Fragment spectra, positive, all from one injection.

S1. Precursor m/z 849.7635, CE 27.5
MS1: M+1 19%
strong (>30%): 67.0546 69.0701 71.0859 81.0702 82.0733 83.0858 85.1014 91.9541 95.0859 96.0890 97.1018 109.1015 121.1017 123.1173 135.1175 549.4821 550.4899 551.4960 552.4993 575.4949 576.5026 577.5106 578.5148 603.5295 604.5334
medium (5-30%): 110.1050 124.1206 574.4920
Composition C52H101N2O6+; not identified further. This ion alone may not settle the call. Confidence 0.95. tR 20.3 min.
Peaks:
  67.0546 C5H7+
  69.0701 C5H9+
  71.0859 C5H11+
  81.0702 C6H9+
  83.0858 C6H11+
  85.1014 C6H13+
  95.0859 C7H11+
  97.1018 C7H13+
  109.1015 C8H13+
  121.1017 C9H13+
  123.1173 C9H15+
  135.1175 C10H15+
  549.4821 C30H65N2O6+
  552.4993 C34H66NO4+
  576.5026 C36H66NO4+
  578.5148 C36H68NO4+
  603.5295 C34H71N2O6+
  604.5334 C38H70NO4+

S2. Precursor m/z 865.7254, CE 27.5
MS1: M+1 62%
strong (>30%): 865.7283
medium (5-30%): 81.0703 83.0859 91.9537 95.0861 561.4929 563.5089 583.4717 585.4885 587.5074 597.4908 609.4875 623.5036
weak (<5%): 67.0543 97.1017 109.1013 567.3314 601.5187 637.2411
Likely formula C54H98O6 ([M+Na]+, ion C54H98NaO6+). Class: Glycerolipids. Confidence 0.94. tR 20.6 min.
Peaks:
  67.0543 C5H7+
  81.0703 C6H9+
  83.0859 C6H11+
  95.0861 C7H11+
  97.1017 C7H13+
  109.1013 C8H13+
  561.4929 C36H65O4+
  563.5089 C36H67O4+
  609.4875 C38H66NaO4+
  623.5036 C39H68NaO4+
  865.7283 C54H98NaO6+ precursor

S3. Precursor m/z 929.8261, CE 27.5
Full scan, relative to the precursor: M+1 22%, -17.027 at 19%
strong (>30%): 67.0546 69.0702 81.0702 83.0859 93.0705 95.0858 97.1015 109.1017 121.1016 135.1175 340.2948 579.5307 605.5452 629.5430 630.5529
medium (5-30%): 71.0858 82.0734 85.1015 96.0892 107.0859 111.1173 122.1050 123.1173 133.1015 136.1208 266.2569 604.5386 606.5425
Composition C58H109N2O6+; not identified further. This ion alone may not settle the call. Confidence 0.98. tR 20.9 min.
Peaks:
  67.0546 C5H7+
  69.0702 C5H9+
  71.0858 C5H11+
  81.0702 C6H9+
  83.0859 C6H11+
  85.1015 C6H13+
  93.0705 C7H9+
  95.0858 C7H11+
  97.1015 C7H13+
  107.0859 C8H11+
  109.1017 C8H13+
  111.1173 C8H15+
  121.1016 C9H13+
  123.1173 C9H15+
  133.1015 C10H13+
  135.1175 C10H15+
  605.5452 C34H73N2O6+

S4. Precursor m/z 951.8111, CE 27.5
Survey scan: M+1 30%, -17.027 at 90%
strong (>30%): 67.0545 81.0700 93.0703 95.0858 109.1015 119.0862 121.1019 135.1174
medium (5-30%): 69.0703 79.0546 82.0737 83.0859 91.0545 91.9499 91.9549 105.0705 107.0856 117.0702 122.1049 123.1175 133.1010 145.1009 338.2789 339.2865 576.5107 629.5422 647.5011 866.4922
Composition C60H107N2O6+; not identified further. This ion alone may not settle the call. Confidence 0.96. tR 20.3 min.
Peaks:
  67.0545 C5H7+
  69.0703 C5H9+
  79.0546 C6H7+
  81.0700 C6H9+
  83.0859 C6H11+
  91.0545 C7H7+
  93.0703 C7H9+
  95.0858 C7H11+
  105.0705 C8H9+
  107.0856 C8H11+
  109.1015 C8H13+
  117.0702 C9H9+
  119.0862 C9H11+
  121.1019 C9H13+
  123.1175 C9H15+
  133.1010 C10H13+
  135.1174 C10H15+
  145.1009 C11H13+
  647.5011 C38H67N2O6+

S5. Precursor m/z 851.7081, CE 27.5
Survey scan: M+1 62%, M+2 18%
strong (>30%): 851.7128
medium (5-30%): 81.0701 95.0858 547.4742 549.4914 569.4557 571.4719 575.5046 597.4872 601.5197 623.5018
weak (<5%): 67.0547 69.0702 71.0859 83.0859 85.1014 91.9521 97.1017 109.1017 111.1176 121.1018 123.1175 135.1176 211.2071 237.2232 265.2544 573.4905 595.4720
Likely formula C53H96O6 ([M+Na]+, ion C53H96NaO6+). Class: Glycerolipids. Confidence 0.93. tR 20.2 min.
Peaks:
  67.0547 C5H7+
  69.0702 C5H9+
  71.0859 C5H11+
  81.0701 C6H9+
  83.0859 C6H11+
  85.1014 C6H13+
  95.0858 C7H11+
  97.1017 C7H13+
  109.1017 C8H13+
  111.1176 C8H15+
  121.1018 C9H13+
  123.1175 C9H15+
  135.1176 C10H15+
  211.2071 C14H27O+
  237.2232 C16H29O+
  265.2544 C18H33O+
  595.4720 C37H64NaO4+
  623.5018 C39H68NaO4+
  851.7128 C53H96NaO6+ precursor

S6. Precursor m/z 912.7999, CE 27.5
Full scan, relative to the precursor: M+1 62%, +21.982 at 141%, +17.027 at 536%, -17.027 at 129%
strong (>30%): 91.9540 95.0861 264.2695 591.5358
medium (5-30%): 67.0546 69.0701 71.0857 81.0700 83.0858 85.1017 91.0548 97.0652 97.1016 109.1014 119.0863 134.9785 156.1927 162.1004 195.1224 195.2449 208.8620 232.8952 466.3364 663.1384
Composition C58H106NO6+; not identified further. Class: Glycerolipids. Confidence 0.96. tR 20.9 min.
Peaks:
  67.0546 C5H7+
  69.0701 C5H9+
  71.0857 C5H11+
  81.0700 C6H9+
  83.0858 C6H11+
  85.1017 C6H13+
  91.0548 C7H7+
  95.0861 C7H11+
  97.0652 C6H9O+
  97.1016 C7H13+
  109.1014 C8H13+
  119.0863 C9H11+
  195.1224 C8H19O5+
  264.2695 C18H34N+
  466.3364 C30H44NO3+
  591.5358 C38H71O4+

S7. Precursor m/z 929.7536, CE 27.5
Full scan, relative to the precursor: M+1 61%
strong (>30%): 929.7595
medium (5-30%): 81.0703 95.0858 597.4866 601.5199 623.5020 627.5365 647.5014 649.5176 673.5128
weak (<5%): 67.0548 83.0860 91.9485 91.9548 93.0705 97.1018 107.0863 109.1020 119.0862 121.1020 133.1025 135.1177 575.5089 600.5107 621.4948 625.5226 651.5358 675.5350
Ion formula probably C59H102NaO6+. tR 20.5 min.
Peaks:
  67.0548 C5H7+
  81.0703 C6H9+
  83.0860 C6H11+
  93.0705 C7H9+
  95.0858 C7H11+
  97.1018 C7H13+
  107.0863 C8H11+
  109.1020 C8H13+
  119.0862 C9H11+
  121.1020 C9H13+
  133.1025 C10H13+
  135.1177 C10H15+
  575.5089 C37H67O4+
  621.4948 C41H65O4+
  929.7595 C59H102NaO6+ precursor

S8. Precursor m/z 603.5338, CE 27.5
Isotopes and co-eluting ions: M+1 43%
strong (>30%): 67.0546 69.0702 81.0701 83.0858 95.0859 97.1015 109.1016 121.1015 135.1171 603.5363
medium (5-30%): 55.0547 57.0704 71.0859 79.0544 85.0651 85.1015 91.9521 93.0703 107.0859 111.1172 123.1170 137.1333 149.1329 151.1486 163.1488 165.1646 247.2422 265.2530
Composition C39H71O4+; not identified further. Class: Glycerolipids. Confidence 1.00. tR 20.7 min.
Peaks:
  55.0547 C4H7+
  57.0704 C4H9+
  67.0546 C5H7+
  69.0702 C5H9+
  71.0859 C5H11+
  79.0544 C6H7+
  81.0701 C6H9+
  83.0858 C6H11+
  85.0651 C5H9O+
  85.1015 C6H13+
  93.0703 C7H9+
  95.0859 C7H11+
  97.1015 C7H13+
  107.0859 C8H11+
  109.1016 C8H13+
  111.1172 C8H15+
  121.1015 C9H13+
  123.1170 C9H15+
  135.1171 C10H15+
  137.1333 C10H17+
  149.1329 C11H17+
  151.1486 C11H19+
  163.1488 C12H19+
  165.1646 C12H21+
  247.2422 C18H31+
  265.2530 C18H33O+
  603.5363 C39H71O4+ precursor

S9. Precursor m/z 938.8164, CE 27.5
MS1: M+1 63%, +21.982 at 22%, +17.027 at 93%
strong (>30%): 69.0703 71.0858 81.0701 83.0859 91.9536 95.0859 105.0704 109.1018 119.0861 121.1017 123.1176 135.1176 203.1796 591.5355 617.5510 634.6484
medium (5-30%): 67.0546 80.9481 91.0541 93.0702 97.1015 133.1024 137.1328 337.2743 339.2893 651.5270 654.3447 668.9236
Composition C60H108NO6+; not identified further. Class: Glycerolipids. Confidence 0.99. tR 20.9 min.
Peaks:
  67.0546 C5H7+
  69.0703 C5H9+
  71.0858 C5H11+
  81.0701 C6H9+
  83.0859 C6H11+
  91.0541 C7H7+
  93.0702 C7H9+
  95.0859 C7H11+
  97.1015 C7H13+
  105.0704 C8H9+
  109.1018 C8H13+
  119.0861 C9H11+
  121.1017 C9H13+
  123.1176 C9H15+
  133.1024 C10H13+
  135.1176 C10H15+
  137.1328 C10H17+
  203.1796 C15H23+
  337.2743 C21H37O3+
  339.2893 C21H39O3+
  591.5355 C38H71O4+
  617.5510 C40H73O4+
  634.6484 C42H84NO2+

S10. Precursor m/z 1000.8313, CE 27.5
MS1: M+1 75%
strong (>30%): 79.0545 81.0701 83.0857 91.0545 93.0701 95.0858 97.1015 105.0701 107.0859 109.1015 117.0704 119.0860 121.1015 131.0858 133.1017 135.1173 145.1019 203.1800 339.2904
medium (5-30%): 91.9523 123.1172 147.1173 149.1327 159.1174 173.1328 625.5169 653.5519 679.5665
Level 3: TG 62:10 | C65H106O6 | [M+NH4]+. Sum composition; the individual chains are not resolved. tR 20.5 min.
Peaks:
  79.0545 C6H7+
  81.0701 C6H9+
  83.0857 C6H11+
  91.0545 C7H7+
  93.0701 C7H9+
  95.0858 C7H11+
  97.1015 C7H13+
  105.0701 C8H9+
  107.0859 C8H11+
  109.1015 C8H13+
  117.0704 C9H9+
  119.0860 C9H11+
  121.1015 C9H13+
  123.1172 C9H15+
  131.0858 C10H11+
  133.1017 C10H13+
  135.1173 C10H15+
  145.1019 C11H13+
  147.1173 C11H15+
  149.1327 C11H17+
  159.1174 C12H15+
  173.1328 C13H17+
  203.1800 C15H23+
  339.2904 C21H39O3+
  625.5169 C41H69O4+
  653.5519 C43H73O4+
  679.5665 C45H75O4+

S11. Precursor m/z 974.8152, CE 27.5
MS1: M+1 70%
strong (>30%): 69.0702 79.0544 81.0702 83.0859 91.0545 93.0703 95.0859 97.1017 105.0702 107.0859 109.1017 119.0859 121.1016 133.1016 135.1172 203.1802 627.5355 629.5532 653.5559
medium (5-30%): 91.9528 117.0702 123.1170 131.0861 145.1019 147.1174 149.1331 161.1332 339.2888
Composition C63H108NO6+; not identified further. Class: Glycerolipids. Confidence 1.00. tR 20.5 min.
Peaks:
  69.0702 C5H9+
  79.0544 C6H7+
  81.0702 C6H9+
  83.0859 C6H11+
  91.0545 C7H7+
  93.0703 C7H9+
  95.0859 C7H11+
  97.1017 C7H13+
  105.0702 C8H9+
  107.0859 C8H11+
  109.1017 C8H13+
  117.0702 C9H9+
  119.0859 C9H11+
  121.1016 C9H13+
  123.1170 C9H15+
  131.0861 C10H11+
  133.1016 C10H13+
  135.1172 C10H15+
  145.1019 C11H13+
  147.1174 C11H15+
  149.1331 C11H17+
  161.1332 C12H17+
  203.1802 C15H23+
  339.2888 C21H39O3+
  627.5355 C41H71O4+
  629.5532 C41H73O4+

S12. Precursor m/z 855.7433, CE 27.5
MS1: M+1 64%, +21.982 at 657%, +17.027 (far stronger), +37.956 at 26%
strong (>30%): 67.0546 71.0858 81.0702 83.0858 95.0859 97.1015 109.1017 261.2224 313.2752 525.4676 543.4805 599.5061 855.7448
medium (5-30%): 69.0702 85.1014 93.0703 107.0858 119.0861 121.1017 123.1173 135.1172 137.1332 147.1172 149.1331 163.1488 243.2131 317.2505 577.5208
Likely formula C55H98O6 ([M+H]+, ion C55H99O6+). Class: Glycerolipids. Confidence 0.93. tR 20.4 min.
Peaks:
  67.0546 C5H7+
  69.0702 C5H9+
  71.0858 C5H11+
  81.0702 C6H9+
  83.0858 C6H11+
  85.1014 C6H13+
  93.0703 C7H9+
  95.0859 C7H11+
  97.1015 C7H13+
  107.0858 C8H11+
  109.1017 C8H13+
  119.0861 C9H11+
  121.1017 C9H13+
  123.1173 C9H15+
  135.1172 C10H15+
  137.1332 C10H17+
  147.1172 C11H15+
  149.1331 C11H17+
  163.1488 C12H19+
  243.2131 C18H27+
  261.2224 C18H29O+
  313.2752 C19H37O3+
  317.2505 C21H33O2+
  525.4676 C36H61O2+
  543.4805 C36H63O3+
  577.5208 C37H69O4+
  599.5061 C39H67O4+
  855.7448 C55H99O6+ precursor

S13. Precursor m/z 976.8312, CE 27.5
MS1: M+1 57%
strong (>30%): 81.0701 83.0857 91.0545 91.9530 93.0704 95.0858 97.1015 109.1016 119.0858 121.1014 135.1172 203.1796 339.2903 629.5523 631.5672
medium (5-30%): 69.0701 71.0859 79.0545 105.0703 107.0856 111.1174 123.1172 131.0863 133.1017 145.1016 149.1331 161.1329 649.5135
Likely formula C63H106O6 ([M+NH4]+, ion C63H110NO6+). Class: Glycerolipids. Confidence 0.93. tR 20.9 min.
Peaks:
  69.0701 C5H9+
  71.0859 C5H11+
  79.0545 C6H7+
  81.0701 C6H9+
  83.0857 C6H11+
  91.0545 C7H7+
  93.0704 C7H9+
  95.0858 C7H11+
  97.1015 C7H13+
  105.0703 C8H9+
  107.0856 C8H11+
  109.1016 C8H13+
  111.1174 C8H15+
  119.0858 C9H11+
  121.1014 C9H13+
  123.1172 C9H15+
  131.0863 C10H11+
  133.1017 C10H13+
  135.1172 C10H15+
  145.1016 C11H13+
  149.1331 C11H17+
  161.1329 C12H17+
  203.1796 C15H23+
  339.2903 C21H39O3+
  629.5523 C41H73O4+
  631.5672 C41H75O4+

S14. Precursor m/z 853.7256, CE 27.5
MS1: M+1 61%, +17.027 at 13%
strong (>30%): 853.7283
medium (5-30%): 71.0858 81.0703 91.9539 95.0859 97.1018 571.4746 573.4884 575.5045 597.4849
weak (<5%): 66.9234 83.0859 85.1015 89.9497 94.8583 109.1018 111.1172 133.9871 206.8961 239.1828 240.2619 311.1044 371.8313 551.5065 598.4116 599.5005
Ion formula probably C53H98NaO6+. tR 21.0 min.
Peaks:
  71.0858 C5H11+
  81.0703 C6H9+
  83.0859 C6H11+
  85.1015 C6H13+
  95.0859 C7H11+
  97.1018 C7H13+
  109.1018 C8H13+
  111.1172 C8H15+
  597.4849 C37H66NaO4+
  853.7283 C53H98NaO6+ precursor

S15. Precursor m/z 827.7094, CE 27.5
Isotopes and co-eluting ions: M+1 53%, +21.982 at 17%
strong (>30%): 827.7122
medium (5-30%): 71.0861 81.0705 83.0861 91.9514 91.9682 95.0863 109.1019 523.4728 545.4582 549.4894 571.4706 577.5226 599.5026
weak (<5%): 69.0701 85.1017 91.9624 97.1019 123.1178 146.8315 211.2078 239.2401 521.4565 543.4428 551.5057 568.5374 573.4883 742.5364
Likely formula C51H96O6 ([M+Na]+, ion C51H96NaO6+). Class: Glycerolipids. Confidence 0.93. tR 20.8 min.
Peaks:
  69.0701 C5H9+
  71.0861 C5H11+
  81.0705 C6H9+
  83.0861 C6H11+
  85.1017 C6H13+
  95.0863 C7H11+
  97.1019 C7H13+
  109.1019 C8H13+
  123.1178 C9H15+
  211.2078 C14H27O+
  543.4428 C33H60NaO4+
  571.4706 C35H64NaO4+
  599.5026 C37H68NaO4+
  827.7122 C51H96NaO6+ precursor

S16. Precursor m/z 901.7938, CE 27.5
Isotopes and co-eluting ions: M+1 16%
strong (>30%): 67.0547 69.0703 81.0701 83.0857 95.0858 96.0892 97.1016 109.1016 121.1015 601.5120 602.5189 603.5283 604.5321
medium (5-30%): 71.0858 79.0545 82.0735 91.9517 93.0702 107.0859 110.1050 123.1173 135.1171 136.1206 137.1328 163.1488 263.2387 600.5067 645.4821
Composition C56H105N2O6+; not identified further. This ion alone may not settle the call. Confidence 0.98. tR 20.5 min.
Peaks:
  67.0547 C5H7+
  69.0703 C5H9+
  71.0858 C5H11+
  79.0545 C6H7+
  81.0701 C6H9+
  83.0857 C6H11+
  93.0702 C7H9+
  95.0858 C7H11+
  97.1016 C7H13+
  107.0859 C8H11+
  109.1016 C8H13+
  121.1015 C9H13+
  123.1173 C9H15+
  135.1171 C10H15+
  137.1328 C10H17+
  163.1488 C12H19+
  263.2387 C18H31O+
  602.5189 C38H68NO4+
  603.5283 C34H71N2O6+
  604.5321 C38H70NO4+

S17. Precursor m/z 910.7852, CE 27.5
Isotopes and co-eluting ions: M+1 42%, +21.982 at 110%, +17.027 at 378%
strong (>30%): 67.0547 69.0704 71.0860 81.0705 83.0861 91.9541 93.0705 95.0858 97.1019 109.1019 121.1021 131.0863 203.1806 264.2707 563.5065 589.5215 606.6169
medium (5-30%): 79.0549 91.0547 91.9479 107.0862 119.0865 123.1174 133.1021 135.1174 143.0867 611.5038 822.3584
Composition C58H104NO6+; not identified further. Class: Glycerolipids. Confidence 0.97. tR 20.6 min.
Peaks:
  67.0547 C5H7+
  69.0704 C5H9+
  71.0860 C5H11+
  79.0549 C6H7+
  81.0705 C6H9+
  83.0861 C6H11+
  91.0547 C7H7+
  93.0705 C7H9+
  95.0858 C7H11+
  97.1019 C7H13+
  107.0862 C8H11+
  109.1019 C8H13+
  119.0865 C9H11+
  121.1021 C9H13+
  123.1174 C9H15+
  131.0863 C10H11+
  133.1021 C10H13+
  135.1174 C10H15+
  143.0867 C11H11+
  203.1806 C15H23+
  264.2707 C18H34N+
  563.5065 C36H67O4+
  589.5215 C38H69O4+
  606.6169 C40H80NO2+
  611.5038 C40H67O4+

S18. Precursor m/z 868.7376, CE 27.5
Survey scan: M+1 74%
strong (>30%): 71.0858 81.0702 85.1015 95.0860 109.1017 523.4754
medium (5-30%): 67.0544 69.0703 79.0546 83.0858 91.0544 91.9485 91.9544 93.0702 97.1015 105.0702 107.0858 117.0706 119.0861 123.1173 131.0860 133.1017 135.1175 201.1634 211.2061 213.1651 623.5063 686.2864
Likely formula C55H94O6 ([M+NH4]+, ion C55H98NO6+). Class: Glycerolipids. Confidence 0.96. tR 20.0 min.
Peaks:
  67.0544 C5H7+
  69.0703 C5H9+
  71.0858 C5H11+
  79.0546 C6H7+
  81.0702 C6H9+
  83.0858 C6H11+
  85.1015 C6H13+
  91.0544 C7H7+
  93.0702 C7H9+
  95.0860 C7H11+
  97.1015 C7H13+
  105.0702 C8H9+
  107.0858 C8H11+
  109.1017 C8H13+
  117.0706 C9H9+
  119.0861 C9H11+
  123.1173 C9H15+
  131.0860 C10H11+
  133.1017 C10H13+
  135.1175 C10H15+
  201.1634 C15H21+
  211.2061 C14H27O+
  213.1651 C16H21+
  523.4754 C33H63O4+
  623.5063 C41H67O4+

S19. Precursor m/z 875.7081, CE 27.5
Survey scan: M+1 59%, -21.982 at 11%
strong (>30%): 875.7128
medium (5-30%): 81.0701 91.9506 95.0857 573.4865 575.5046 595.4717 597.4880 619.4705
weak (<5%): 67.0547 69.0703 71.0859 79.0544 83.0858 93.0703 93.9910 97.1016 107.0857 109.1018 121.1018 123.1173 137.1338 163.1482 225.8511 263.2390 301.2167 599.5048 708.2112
Likely formula C55H96O6 ([M+Na]+, ion C55H96NaO6+). Class: Glycerolipids. Confidence 0.96. tR 20.0 min.
Peaks:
  67.0547 C5H7+
  69.0703 C5H9+
  71.0859 C5H11+
  79.0544 C6H7+
  81.0701 C6H9+
  83.0858 C6H11+
  93.0703 C7H9+
  95.0857 C7H11+
  97.1016 C7H13+
  107.0857 C8H11+
  109.1018 C8H13+
  121.1018 C9H13+
  123.1173 C9H15+
  137.1338 C10H17+
  163.1482 C12H19+
  263.2390 C18H31O+
  619.4705 C39H64NaO4+
  875.7128 C55H96NaO6+ precursor

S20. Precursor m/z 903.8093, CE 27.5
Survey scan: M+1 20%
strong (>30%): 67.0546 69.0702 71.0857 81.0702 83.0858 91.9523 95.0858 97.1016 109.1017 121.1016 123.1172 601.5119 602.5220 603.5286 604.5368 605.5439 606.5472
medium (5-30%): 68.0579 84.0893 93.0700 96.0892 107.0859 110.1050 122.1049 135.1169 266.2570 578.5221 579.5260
Composition C56H107N2O6+; not identified further. This ion alone may not settle the call. Confidence 0.97. tR 20.9 min.
Peaks:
  67.0546 C5H7+
  69.0702 C5H9+
  71.0857 C5H11+
  81.0702 C6H9+
  83.0858 C6H11+
  93.0700 C7H9+
  95.0858 C7H11+
  97.1016 C7H13+
  107.0859 C8H11+
  109.1017 C8H13+
  121.1016 C9H13+
  123.1172 C9H15+
  135.1169 C10H15+
  603.5286 C34H71N2O6+
  604.5368 C38H70NO4+
  605.5439 C34H73N2O6+
  606.5472 C38H72NO4+

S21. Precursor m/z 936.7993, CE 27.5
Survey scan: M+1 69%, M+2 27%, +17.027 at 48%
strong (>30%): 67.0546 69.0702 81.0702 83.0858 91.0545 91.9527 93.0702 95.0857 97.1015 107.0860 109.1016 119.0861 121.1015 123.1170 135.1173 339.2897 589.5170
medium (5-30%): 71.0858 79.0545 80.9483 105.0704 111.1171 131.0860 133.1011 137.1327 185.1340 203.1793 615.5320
Ion formula probably C60H106NO6+. tR 20.5 min.
Peaks:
  67.0546 C5H7+
  69.0702 C5H9+
  71.0858 C5H11+
  79.0545 C6H7+
  81.0702 C6H9+
  83.0858 C6H11+
  91.0545 C7H7+
  93.0702 C7H9+
  95.0857 C7H11+
  97.1015 C7H13+
  105.0704 C8H9+
  107.0860 C8H11+
  109.1016 C8H13+
  111.1171 C8H15+
  119.0861 C9H11+
  121.1015 C9H13+
  123.1170 C9H15+
  131.0860 C10H11+
  133.1011 C10H13+
  135.1173 C10H15+
  137.1327 C10H17+
  185.1340 C14H17+
  203.1793 C15H23+
  339.2897 C21H39O3+
  589.5170 C38H69O4+
  615.5320 C40H71O4+

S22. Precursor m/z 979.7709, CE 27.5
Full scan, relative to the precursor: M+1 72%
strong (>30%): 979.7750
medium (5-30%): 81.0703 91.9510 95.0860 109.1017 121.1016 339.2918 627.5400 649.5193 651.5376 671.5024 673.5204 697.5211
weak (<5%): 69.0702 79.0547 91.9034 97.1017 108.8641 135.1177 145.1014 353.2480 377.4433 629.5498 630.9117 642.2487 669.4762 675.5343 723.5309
Ion formula probably C63H104NaO6+. tR 20.6 min.
Peaks:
  69.0702 C5H9+
  79.0547 C6H7+
  81.0703 C6H9+
  95.0860 C7H11+
  97.1017 C7H13+
  109.1017 C8H13+
  121.1016 C9H13+
  135.1177 C10H15+
  145.1014 C11H13+
  339.2918 C21H39O3+
  627.5400 C41H71O4+
  723.5309 C47H72NaO4+
  979.7750 C63H104NaO6+ precursor

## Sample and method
Acquired on: Thermo Q Exactive Orbitrap
Study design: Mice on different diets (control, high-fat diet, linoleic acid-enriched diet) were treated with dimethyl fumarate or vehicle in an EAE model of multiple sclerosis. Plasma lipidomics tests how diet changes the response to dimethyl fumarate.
Run type: pooled QC
Run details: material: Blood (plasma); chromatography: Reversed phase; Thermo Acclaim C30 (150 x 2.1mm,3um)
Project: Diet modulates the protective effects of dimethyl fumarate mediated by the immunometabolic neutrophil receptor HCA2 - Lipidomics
